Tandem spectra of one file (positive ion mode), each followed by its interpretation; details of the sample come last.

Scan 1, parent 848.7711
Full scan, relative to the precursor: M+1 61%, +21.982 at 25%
67.055 24 C5H7+
69.070 18 C5H9+
71.086 29 C5H11+
81.071 36 C6H9+
83.086 29 C6H11+
85.102 20 C6H13+
95.086 50 C7H11+
97.102 19 C7H13+
109.102 25 C8H13+
123.117 16 C9H15+
549.488 53
551.504 48 C35H67O4+
575.504 100 C37H67O4+
577.521 27 C37H69O4+
ID: Level 3: TG 50:2 | C53H98O6 | [M+NH4]+. Elutes at 917 s.

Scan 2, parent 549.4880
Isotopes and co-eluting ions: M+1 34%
57.071 69 C4H9+
67.055 35 C5H7+
69.071 51 C5H9+
71.086 53 C5H11+
81.071 64 C6H9+
83.086 54 C6H11+
85.102 35 C6H13+
95.086 81 C7H11+
97.102 33 C7H13+
109.102 42 C8H13+
121.102 27 C9H13+
123.117 25 C9H15+
135.117 23 C10H15+
549.489 100 C35H65O4+ precursor
ID: The ion is C35H65O4+. Likely class: Glycerolipids. Elutes at 919 s.

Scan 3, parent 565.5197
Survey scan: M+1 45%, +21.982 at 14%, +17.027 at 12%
57.071 94 C4H9+
67.055 24 C5H7+
69.071 28 C5H9+
71.086 82 C5H11+
81.070 53 C6H9+
83.086 45 C6H11+
85.102 51 C6H13+
95.086 78 C7H11+
97.102 39 C7H13+
109.102 54 C8H13+
111.117 16 C8H15+
123.117 26 C9H15+
215.181 14 C16H23+
565.519 100 C36H69O4+ precursor
ID: The ion is C36H69O4+. Elutes at 919 s.

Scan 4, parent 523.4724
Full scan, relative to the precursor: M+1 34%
57.071 100 C4H9+
67.055 21 C5H7+
69.071 31 C5H9+
71.086 85 C5H11+
81.071 41 C6H9+
83.086 29 C6H11+
85.102 60 C6H13+
95.086 68 C7H11+
97.102 20 C7H13+
109.102 42 C8H13+
111.117 11 C8H15+
123.117 20 C9H15+
211.206 16 C14H27O+
523.473 75 C33H63O4+ precursor
ID: The ion is C33H63O4+. Likely class: Glycerolipids. Elutes at 919 s.

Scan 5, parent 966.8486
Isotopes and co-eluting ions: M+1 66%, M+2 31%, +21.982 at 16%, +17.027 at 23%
67.055 58 C5H7+
71.086 33 C5H11+
79.055 42 C6H7+
81.071 84 C6H9+
83.087 36 C6H11+
93.070 48 C7H9+
95.086 94 C7H11+
109.102 50 C8H13+
121.102 54 C9H13+
135.117 33 C10H15+
215.193 41
215.213 47
595.473 44 C39H63O4+
671.600 100 C44H79O4+
ID: [M+NH4]+ of TG 59:6, C62H108O6 (rule-based lipid annotation). Only the total of carbons and double bonds is known. Elutes at 920 s.

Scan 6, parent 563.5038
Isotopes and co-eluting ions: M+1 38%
57.071 57 C4H9+
67.055 30 C5H7+
69.071 60 C5H9+
71.086 43 C5H11+
81.071 60 C6H9+
83.086 57 C6H11+
85.102 30 C6H13+
95.086 88 C7H11+
97.102 43 C7H13+
109.102 45 C8H13+
111.117 22 C8H15+
123.117 22 C9H15+
135.117 22 C10H15+
563.504 100 C36H67O4+ precursor
ID: The ion is C36H67O4+. Elutes at 920 s.

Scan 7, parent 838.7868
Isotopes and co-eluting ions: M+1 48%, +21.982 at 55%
71.086 22 C5H11+
81.071 20 C6H9+
83.086 20 C6H11+
85.102 17 C6H13+
95.086 26 C7H11+
97.102 14 C7H13+
109.102 18 C8H13+
123.117 12 C9H15+
214.998 12
215.019 19
537.487 20
551.503 54
565.520 100 C36H69O4+
579.534 14
ID: Lipid: TG 49:0 (C52H100O6, [M+NH4]+). Elutes at 920 s.

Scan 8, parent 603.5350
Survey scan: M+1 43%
57.071 41 C4H9+
67.055 50 C5H7+
69.071 50 C5H9+
71.086 31 C5H11+
81.071 72 C6H9+
83.086 55 C6H11+
95.086 86 C7H11+
97.102 36 C7H13+
109.102 49 C8H13+
121.102 33 C9H13+
123.117 23 C9H15+
135.117 25 C10H15+
215.079 26
603.535 100 C39H71O4+ precursor
ID: The ion is C39H71O4+. Elutes at 921 s.

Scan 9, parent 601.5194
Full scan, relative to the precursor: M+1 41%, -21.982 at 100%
57.071 45 C4H9+
67.055 69 C5H7+
69.071 47 C5H9+
71.086 38 C5H11+
81.070 98 C6H9+
83.086 51 C6H11+
93.071 40 C7H9+
95.086 100 C7H11+
97.102 33 C7H13+
107.086 32 C8H11+
109.102 56 C8H13+
121.102 40 C9H13+
215.080 39
601.520 90 C39H69O4+ precursor
ID: The ion is C39H69O4+. Elutes at 921 s.

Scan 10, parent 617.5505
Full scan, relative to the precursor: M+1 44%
55.055 27 C4H7+
57.071 29 C4H9+
67.055 40 C5H7+
69.071 54 C5H9+
71.086 20 C5H11+
81.071 66 C6H9+
83.086 56 C6H11+
95.086 81 C7H11+
97.102 45 C7H13+
109.102 51 C8H13+
121.102 26 C9H13+
123.117 21 C9H15+
135.117 29 C10H15+
617.551 100 C40H73O4+ precursor
ID: The ion is C40H73O4+. Elutes at 921 s.

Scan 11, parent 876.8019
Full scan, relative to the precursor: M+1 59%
67.055 47 C5H7+
69.071 31 C5H9+
71.086 43 C5H11+
81.071 46 C6H9+
83.086 39 C6H11+
85.102 31 C6H13+
95.086 65 C7H11+
97.102 41 C7H13+
109.102 51 C8H13+
121.102 27 C9H13+
575.506 70 C37H67O4+
577.518 97
579.535 78
603.535 100
ID: triacylglycerol; TG 52:2; C55H102O6; [M+NH4]+. Elutes at 923 s.

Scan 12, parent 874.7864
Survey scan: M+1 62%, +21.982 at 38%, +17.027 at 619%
67.055 34 C5H7+
69.071 31 C5H9+
71.086 26 C5H11+
81.071 55 C6H9+
83.086 37 C6H11+
85.102 23 C6H13+
95.086 67 C7H11+
97.102 21 C7H13+
109.102 34 C8H13+
121.101 27 C9H13+
123.117 26 C9H15+
575.504 100
577.519 67
601.519 74
ID: Level 3: TG 52:3 | C55H100O6 | [M+NH4]+. Elutes at 923 s.

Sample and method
Organism or sample type: Danio rerio
Instrument: Thermo Q Exactive HF-X Orbitrap
Study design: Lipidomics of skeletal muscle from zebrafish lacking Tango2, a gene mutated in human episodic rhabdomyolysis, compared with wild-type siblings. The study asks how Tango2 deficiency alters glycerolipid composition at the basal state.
Run details: material: muscle; genotype: wild type; method: reversed phase C18, positive/negative switching, lipidomics; time: 4 weeks; chromatography: Reversed phase; ACQUITY UPLC BEH C18 (100 x 2.1mm,1.7um)
Project: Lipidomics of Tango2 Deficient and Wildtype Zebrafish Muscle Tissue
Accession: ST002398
